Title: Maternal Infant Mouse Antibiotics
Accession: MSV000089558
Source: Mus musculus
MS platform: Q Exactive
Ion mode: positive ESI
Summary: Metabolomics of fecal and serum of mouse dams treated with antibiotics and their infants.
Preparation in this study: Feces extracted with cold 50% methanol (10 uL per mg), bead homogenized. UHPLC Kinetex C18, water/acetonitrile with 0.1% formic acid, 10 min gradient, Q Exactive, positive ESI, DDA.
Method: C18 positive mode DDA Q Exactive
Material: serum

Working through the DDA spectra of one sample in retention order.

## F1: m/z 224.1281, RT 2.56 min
- 58.066(1357) = C3H8N+
- 60.081(912) = C3H10N+
- 79.055(1010) = C6H7+
- 91.054(555) = C7H7+
- 93.070(3413) = C7H9+
- 113.964(709)
- 121.065(2014) = C8H9O+
- 137.964(554)
- 141.959(636)
- 155.975(772)
- 165.055(3337) = C9H9O3+ (C3H9N lost)
- 177.956(673)
- 200.972(1003)
- 224.128(10000) = C12H18NO3+ (precursor)
Call: Ion formula C12H18NO3+; adduct and structure open.

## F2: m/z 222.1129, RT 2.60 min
- 58.066(6274) = C3H8N+
- 79.055(920) = C6H7+
- 91.054(1724) = C7H7+
- 93.070(2150) = C7H9+
- 119.049(5513) = C8H7O+
- 121.065(1144) = C8H9O+
- 135.044(1290) = C8H7O2+ (C4H9NO lost)
- 155.975(943)
- 156.983(721)
- 163.039(1035) = C9H7O3+ (C3H9N lost)
- 165.055(2642) = C9H9O3+ (C3H7N lost)
- 178.123(4890) = C11H16NO+ (CO2 lost)
- 200.973(699)
- 222.113(10000) = C12H16NO3+ (precursor)
Call: Ion formula C12H16NO3+; adduct and structure open.

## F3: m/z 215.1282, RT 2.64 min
- 67.055(901) = C5H7+
- 81.070(708) = C6H9+
- 91.054(1592) = C7H7+
- 105.070(882) = C8H9+
- 107.086(1414) = C8H11+
- 109.101(2158) = C8H13+
- 133.101(10000) = C10H13+ (CH6O4 lost)
- 134.105(1228)
- 151.112(5542) = C10H15O+ (CH2O2 + H2O lost)
- 152.115(579)
- 161.096(1660) = C11H13O+ (3 H2O lost)
- 179.107(839) = C11H15O2+ (2 H2O lost)
- 197.117(1467) = C11H17O3+ (H2O lost)
- 215.128(7217) = C11H19O4+ (precursor)
Call: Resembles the [M+H]+ spectrum of Dodecanedioic acid (O=C(O)CCCCCCCCCCC(=O)O, m/z 231.1591); the precursor differs by -CH4. That gives C11H18O4 ([M+H]+). The link is tentative.

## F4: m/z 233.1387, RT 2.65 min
- 91.054(1270) = C7H7+
- 105.070(581) = C8H9+
- 107.086(754) = C8H11+
- 109.101(1497) = C8H13+
- 133.101(8286) = C10H13+
- 134.105(1135)
- 151.112(4634) = C10H15O+ (CH6O4 lost)
- 152.115(500)
- 161.096(1554) = C11H13O+ (H8O4 lost)
- 179.107(1324) = C11H15O2+ (3 H2O lost)
- 197.117(2062) = C11H17O3+ (2 H2O lost)
- 215.128(10000) = C11H19O4+ (H2O lost)
- 216.132(1481)
- 217.107(736)
Call: Level 3: related to the [M+H]+ ion of Hydroxysebacic acid, O=C(O)CCCCCCC(O)CC(=O)O, with +CH2 (+14.0157 Da). So [M+H]+ of C11H20O5. Treat the relationship as a lead only.

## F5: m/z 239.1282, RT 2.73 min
- 59.050(4377) = C3H7O+
- 60.081(1765)
- 89.060(1057) = C4H9O2+
- 90.977(1447)
- 101.060(1567) = C5H9O2+
- 105.034(10000) = C7H5O+
- 123.081(1170) = C8H11O+
- 137.060(1038) = C8H9O2+
- 149.060(6816) = C9H9O2+ (C4H10O2 lost)
- 150.063(1116)
- 163.076(8223) = C10H11O2+ (C3H8O2 lost)
- 164.079(1158)
- 221.118(1019) = C13H17O3+ (H2O lost)
- 239.126(1340) = C13H19O4+ (precursor)
Call: Ion formula probably C13H19O4+.

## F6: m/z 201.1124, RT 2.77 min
- 91.054(1547) = C7H7+
- 93.070(1036) = C7H9+
- 95.086(2333) = C7H11+
- 101.023(1429) = C4H5O3+
- 109.101(2151) = C8H13+ (C2H4O4 lost)
- 119.086(10000) = C9H11+ (CH6O4 lost)
- 123.081(1187) = C8H11O+ (C2H6O3 lost)
- 131.974(1030)
- 137.096(9722) = C9H13O+ (CH2O2 + H2O lost)
- 138.100(962)
- 147.081(1321) = C10H11O+ (3 H2O lost)
- 165.091(1625) = C10H13O2+ (2 H2O lost)
- 167.107(1027)
- 201.112(4331) = C10H17O4+ (precursor)
Call: Ion formula C10H17O4+; adduct and structure open.

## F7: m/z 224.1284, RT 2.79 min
- 58.066(1486) = C3H8N+
- 60.081(713) = C3H10N+
- 79.055(1071) = C6H7+
- 91.054(433) = C7H7+
- 93.070(3137) = C7H9+
- 113.964(535)
- 121.065(1858) = C8H9O+
- 137.964(537)
- 141.959(652)
- 155.975(1016)
- 165.055(3230) = C9H9O3+ (C3H9N lost)
- 177.956(523)
- 200.973(919)
- 224.128(10000) = C12H18NO3+ (precursor)
Call: Ion formula C12H18NO3+; adduct and structure open.

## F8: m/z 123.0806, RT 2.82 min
- 61.934(176)
- 67.055(392) = C5H7+ (C3H4O lost)
- 70.013(252)
- 79.018(1547) = C5H3O+ (C3H8 lost)
- 79.055(572) = C6H7+ (C2H4O lost)
- 81.070(764) = C6H9+ (C2H2O lost)
- 83.061(300)
- 88.023(500)
- 95.086(734) = C7H11+ (CO lost)
- 96.044(303)
- 100.024(750)
- 106.988(208)
- 118.035(215)
- 123.081(10000) = C8H11O+ (precursor)
Call: Likely formula C8H10O ([M+H]+, ion C8H11O+).

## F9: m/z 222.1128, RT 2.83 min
- 58.066(5811) = C3H8N+
- 60.081(889) = C3H10N+
- 91.054(1949) = C7H7+
- 93.070(2089) = C7H9+
- 119.049(5298) = C8H7O+
- 121.065(1581) = C8H9O+
- 135.044(1147) = C8H7O2+ (C4H9NO lost)
- 155.975(887)
- 163.039(1489) = C9H7O3+ (C3H9N lost)
- 165.055(2566) = C9H9O3+ (C3H7N lost)
- 178.123(4888) = C11H16NO+ (CO2 lost)
- 179.126(793)
- 200.972(759)
- 222.113(10000) = C12H16NO3+ (precursor)
Call: Ion formula C12H16NO3+; adduct and structure open.

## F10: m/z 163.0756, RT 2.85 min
- 55.055(651) = C4H7+
- 57.070(1194)
- 73.029(323)
- 84.960(365)
- 89.060(1191)
- 95.049(328)
- 105.034(10000) = C7H5O+ (C3H6O lost)
- 106.037(1000)
- 116.071(1565)
- 163.075(2603) = C10H11O2+ (precursor)
Call: Ion formula C10H11O2+; adduct and structure open.
Structure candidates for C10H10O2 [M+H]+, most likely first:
Benzoylacetone, CC(=O)CC(=O)c1ccccc1 (0.48)
Allyl benzoate, C=CCOC(=O)c1ccccc1 (0.10)
none of these (0.42)

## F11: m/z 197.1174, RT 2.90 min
- 55.055(2759) = C4H7+
- 69.070(3708) = C5H9+
- 83.049(5249) = C5H7O+
- 95.049(2578) = C6H7O+
- 101.060(4805) = C5H9O2+ (C6H8O lost)
- 111.044(10000) = C6H7O2+ (C5H10O lost)
- 129.055(3030) = C6H9O3+ (C5H8 lost)
- 133.101(6655) = C10H13+ (CH2O2 + H2O lost)
- 135.081(4351) = C9H11O+ (C2H6O2 lost)
- 137.096(5239) = C9H13O+ (C2H4O2 lost)
- 151.112(5938) = C10H15O+ (CH2O2 lost)
- 161.096(2859) = C11H13O+ (2 H2O lost)
- 179.107(6509) = C11H15O2+ (H2O lost)
- 197.117(3530) = C11H17O3+ (precursor)
Call: Ion formula C11H17O3+; adduct and structure open.

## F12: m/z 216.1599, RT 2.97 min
- 72.045(1805) = C3H6NO+
- 83.086(353)
- 97.065(407) = C6H9O+
- 107.086(1499) = C8H11+
- 111.044(465) = C6H7O2+
- 125.096(1153) = C8H13O+ (C3H9NO2 lost)
- 135.081(1106) = C9H11O+ (C2H11NO2 lost)
- 153.091(1714) = C9H13O2+ (C2H9NO lost)
- 155.071(572)
- 170.154(2563) = C10H20NO+ (CH2O2 lost)
- 173.081(412)
- 198.149(10000) = C11H20NO2+ (H2O lost)
- 199.152(1283)
- 216.160(502) = C11H22NO3+ (precursor)
Call: Likely formula C11H21NO3 ([M+H]+, ion C11H22NO3+).
Structure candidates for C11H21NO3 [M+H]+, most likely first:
CN(C)C(=O)CCCCCCCC(=O)O (in silico) (0.19)
Ala-C8:0, CCCCCCCC(=O)NC(C)C(=O)O (0.03)
none of these (0.78)

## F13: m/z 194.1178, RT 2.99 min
- 58.066(1929) = C3H8N+
- 59.050(950) = C3H7O+
- 89.060(917)
- 93.070(381) = C7H9+
- 125.964(311)
- 130.017(411)
- 131.951(341)
- 135.044(5181) = C8H7O2+ (C3H9N lost)
- 135.117(1877) = C10H15+ (CHNO2 lost)
- 136.048(366)
- 137.096(381) = C9H13O+ (C2H3NO lost)
- 149.962(612)
- 172.978(496)
- 194.118(10000) = C11H16NO2+ (precursor)
Call: Ion formula C11H16NO2+; adduct and structure open.
Structure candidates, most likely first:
(3-carboxyphenyl)methyl-trimethylazanium, C[N+](C)(C)Cc1cccc(C(=O)O)c1 as [M]+ (0.22)
(4-carboxyphenyl)methyl-trimethylazanium, C[N+](C)(C)Cc1ccc(C(=O)O)cc1 as [M]+ (0.17)
1,3-Benzodioxolylbutanamine, CCC(N)Cc1ccc2c(c1)OCO2 as [M+H]+ (0.11)
C[N+](C)(C)CC(=O)c1ccc(O)cc1 as [M]+ (in silico) (0.03)
none of these (0.47)

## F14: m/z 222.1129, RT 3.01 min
- 58.066(6108) = C3H8N+
- 60.081(746) = C3H10N+
- 91.054(1757) = C7H7+
- 93.070(2048) = C7H9+
- 119.049(5122) = C8H7O+
- 121.065(1859) = C8H9O+
- 135.044(1486) = C8H7O2+ (C4H9NO lost)
- 155.975(733)
- 163.039(1005) = C9H7O3+ (C3H9N lost)
- 165.055(2883) = C9H9O3+ (C3H7N lost)
- 178.123(5186) = C11H16NO+ (CO2 lost)
- 179.126(845)
- 200.972(1025)
- 222.113(10000) = C12H16NO3+ (precursor)
Call: Ion formula C12H16NO3+; adduct and structure open.

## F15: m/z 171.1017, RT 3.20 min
- 55.055(8970) = C4H7+
- 67.055(1976) = C5H7+
- 69.070(2012) = C5H9+
- 79.054(2693) = C6H7+ (C3H8O3 lost)
- 81.070(2069) = C6H9+ (C3H6O3 lost)
- 83.086(6221) = C6H11+ (C3H4O3 lost)
- 88.953(1934)
- 97.101(10000) = C7H13+ (C2H2O3 lost)
- 100.112(6611)
- 107.086(3298) = C8H11+ (CH2O2 + H2O lost)
- 111.081(1704) = C7H11O+ (C2H4O2 lost)
- 125.096(4224) = C8H13O+ (CH2O2 lost)
- 130.967(3433)
- 148.977(4399)
Call: Ion formula C9H15O3+; adduct and structure open.

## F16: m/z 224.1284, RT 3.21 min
- 58.066(1422) = C3H8N+
- 60.081(772) = C3H10N+
- 79.054(1055) = C6H7+
- 91.054(633) = C7H7+
- 93.070(3125) = C7H9+
- 113.964(718)
- 121.065(2012) = C8H9O+
- 141.959(594)
- 155.975(903)
- 161.970(673)
- 165.055(3865) = C9H9O3+ (C3H9N lost)
- 200.973(920)
- 205.123(505)
- 224.128(10000) = C12H18NO3+ (precursor)
Call: Ion formula C12H18NO3+; adduct and structure open.

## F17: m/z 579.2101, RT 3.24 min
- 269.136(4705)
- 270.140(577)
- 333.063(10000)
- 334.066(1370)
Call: Unassigned.

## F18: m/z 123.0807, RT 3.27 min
- 56.965(444)
- 67.055(285) = C5H7+ (C3H4O lost)
- 70.013(925)
- 79.018(2505) = C5H3O+ (C3H8 lost)
- 79.055(562) = C6H7+ (C2H4O lost)
- 80.050(257)
- 81.070(781) = C6H9+ (C2H2O lost)
- 83.061(436)
- 88.023(587)
- 95.086(318) = C7H11+ (CO lost)
- 96.044(539)
- 100.024(308)
- 105.034(263)
- 123.081(10000) = C8H11O+ (precursor)
Call: Likely formula C8H10O ([M+H]+, ion C8H11O+).

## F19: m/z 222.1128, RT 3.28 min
- 58.066(5806) = C3H8N+
- 79.055(734) = C6H7+
- 91.054(1647) = C7H7+
- 93.070(1886) = C7H9+
- 119.049(4878) = C8H7O+
- 121.065(1348) = C8H9O+
- 135.044(1228) = C8H7O2+ (C4H9NO lost)
- 141.959(734)
- 155.975(1044)
- 163.039(928) = C9H7O3+ (C3H9N lost)
- 165.055(2234) = C9H9O3+ (C3H7N lost)
- 178.123(4910) = C11H16NO+ (CO2 lost)
- 200.972(836)
- 222.113(10000) = C12H16NO3+ (precursor)
Call: Ion formula C12H16NO3+; adduct and structure open.

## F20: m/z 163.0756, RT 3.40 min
- 57.070(417)
- 89.060(475)
- 93.960(378)
- 105.034(10000) = C7H5O+ (C3H6O lost)
- 106.037(933)
- 116.071(1838)
- 116.952(432)
- 118.967(689)
- 119.975(508)
- 135.970(366)
- 163.076(3296) = C10H11O2+ (precursor)
Call: Ion formula C10H11O2+; adduct and structure open.
Structure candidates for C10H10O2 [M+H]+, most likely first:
Benzoylacetone, CC(=O)CC(=O)c1ccccc1 (0.34)
Allyl benzoate, C=CCOC(=O)c1ccccc1 (0.18)
none of these (0.48)

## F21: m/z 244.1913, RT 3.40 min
- 57.070(3687) = C4H9+
- 71.049(1757) = C4H7O+
- 74.097(1954) = C4H12N+
- 86.097(2375) = C5H12N+
- 109.101(2281) = C8H13+
- 124.112(2812) = C8H14N+
- 126.128(1954) = C8H16N+
- 152.107(5269)
- 169.086(2367)
- 170.118(10000) = C9H16NO2+ (C4H10O lost)
- 171.121(1694)
- 226.180(9023) = C13H24NO2+ (H2O lost)
- 227.128(3108)
- 227.184(1958)
Call: Likely formula C13H25NO3 ([M+H]+, ion C13H26NO3+).

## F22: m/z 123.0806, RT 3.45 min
- 55.935(210)
- 56.965(479)
- 67.055(252) = C5H7+ (C3H4O lost)
- 79.018(1937) = C5H3O+ (C3H8 lost)
- 79.055(255) = C6H7+ (C2H4O lost)
- 81.070(395) = C6H9+ (C2H2O lost)
- 83.061(490)
- 88.023(333)
- 91.890(186)
- 95.086(208) = C7H11+ (CO lost)
- 96.044(533)
- 100.024(562)
- 106.093(189)
- 123.081(10000) = C8H11O+ (precursor)
Call: Likely formula C8H10O ([M+H]+, ion C8H11O+).

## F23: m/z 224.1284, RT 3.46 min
- 58.066(1511) = C3H8N+
- 79.054(1097) = C6H7+
- 93.070(3262) = C7H9+
- 114.956(889)
- 115.964(692)
- 117.980(880)
- 121.065(2181) = C8H9O+
- 137.964(688)
- 143.959(859)
- 155.975(1414)
- 161.970(1743)
- 165.055(4170) = C9H9O3+ (C3H9N lost)
- 200.972(1125)
- 224.128(10000) = C12H18NO3+ (precursor)
Call: Ion formula C12H18NO3+; adduct and structure open.

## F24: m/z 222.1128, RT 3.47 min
- 58.066(5767) = C3H8N+
- 91.054(1511) = C7H7+
- 93.070(1517) = C7H9+
- 119.049(4512) = C8H7O+
- 121.065(1091) = C8H9O+
- 135.044(1339) = C8H7O2+ (C4H9NO lost)
- 137.964(679)
- 155.975(940)
- 163.039(982) = C9H7O3+ (C3H9N lost)
- 165.055(2391) = C9H9O3+ (C3H7N lost)
- 177.957(618)
- 178.123(4192) = C11H16NO+ (CO2 lost)
- 200.972(975)
- 222.113(10000) = C12H16NO3+ (precursor)
Call: Ion formula C12H16NO3+; adduct and structure open.

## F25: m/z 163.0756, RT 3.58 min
- 73.029(503) = C3H5O2+ (C7H6 lost)
- 93.960(411)
- 105.034(10000) = C7H5O+ (C3H6O lost)
- 106.037(483)
- 116.071(1373)
- 116.952(1059)
- 117.960(563)
- 118.968(709)
- 119.975(941)
- 163.076(2405) = C10H11O2+ (precursor)
Call: Ion formula C10H11O2+; adduct and structure open. May be an in-source fragment.

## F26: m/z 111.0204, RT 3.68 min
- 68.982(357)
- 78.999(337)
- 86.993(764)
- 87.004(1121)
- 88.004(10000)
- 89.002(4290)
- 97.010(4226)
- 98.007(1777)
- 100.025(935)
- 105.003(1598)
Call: Not annotated.

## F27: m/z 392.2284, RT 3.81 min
- 69.070(1379) = C5H9+
- 101.060(345)
- 111.044(585) = C6H7O2+
- 125.060(881) = C7H9O2+
- 129.055(476) = C6H9O3+
- 143.070(2284) = C7H11O3+
- 149.024(2087) = C8H5O3+
- 161.081(526) = C7H13O4+
- 201.112(337)
- 215.128(2583) = C11H19O4+
- 216.131(394)
- 229.144(10000) = C12H21O4+
- 230.147(1362)
- 357.191(684) = C18H29O7+ (H2O + NH3 lost)
Call: Likely formula C18H30O8 ([M+NH4]+, ion C18H34NO8+).
Structure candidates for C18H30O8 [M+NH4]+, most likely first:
CC(C)(COC(=O)CCCCCC(=O)O)COC(=O)CCCCC(=O)O (in silico) (0.17)
CC(CCOC(=O)CCCCC(=O)O)CCOC(=O)CCCCC(=O)O (0.03)
none of these (0.80)

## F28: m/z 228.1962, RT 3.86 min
- 55.055(2876) = C4H7+
- 81.070(5024) = C6H9+
- 83.086(4683) = C6H11+
- 95.086(10000) = C7H11+
- 97.101(4893) = C7H13+
- 109.101(6245) = C8H13+
- 116.952(6182)
- 117.960(3616)
- 119.975(4290)
- 125.096(2927) = C8H13O+
- 145.955(3230)
- 163.940(5176)
- 163.965(7637)
- 175.148(6909) = C13H19+ (2 H2O + NH3 lost)
Call: Ion formula C13H26NO2+; adduct and structure open.

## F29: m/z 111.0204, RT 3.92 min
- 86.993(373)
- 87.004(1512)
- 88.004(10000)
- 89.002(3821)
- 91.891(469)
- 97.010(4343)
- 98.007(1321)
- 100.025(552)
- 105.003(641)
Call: No confident match or formula.

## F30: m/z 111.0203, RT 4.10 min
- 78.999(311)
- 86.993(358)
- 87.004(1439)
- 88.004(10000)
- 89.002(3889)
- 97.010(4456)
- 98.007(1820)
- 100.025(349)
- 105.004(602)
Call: No annotation.

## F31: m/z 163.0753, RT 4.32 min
- 92.952(602)
- 93.960(711)
- 100.957(501)
- 105.034(10000) = C7H5O+ (C3H6O lost)
- 106.037(798)
- 109.955(526)
- 116.071(1985)
- 116.952(1884)
- 117.960(1510)
- 118.968(1718)
- 119.975(1483)
- 134.962(630)
- 139.965(496)
- 163.076(2590) = C10H11O2+ (precursor)
Call: Ion formula C10H11O2+; adduct and structure open. May be an in-source fragment.

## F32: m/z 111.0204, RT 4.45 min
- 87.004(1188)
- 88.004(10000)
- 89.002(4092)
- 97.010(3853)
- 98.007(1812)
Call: No confident match or formula.

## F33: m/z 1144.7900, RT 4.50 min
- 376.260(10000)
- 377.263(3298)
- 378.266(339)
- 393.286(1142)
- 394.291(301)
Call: Not annotated.
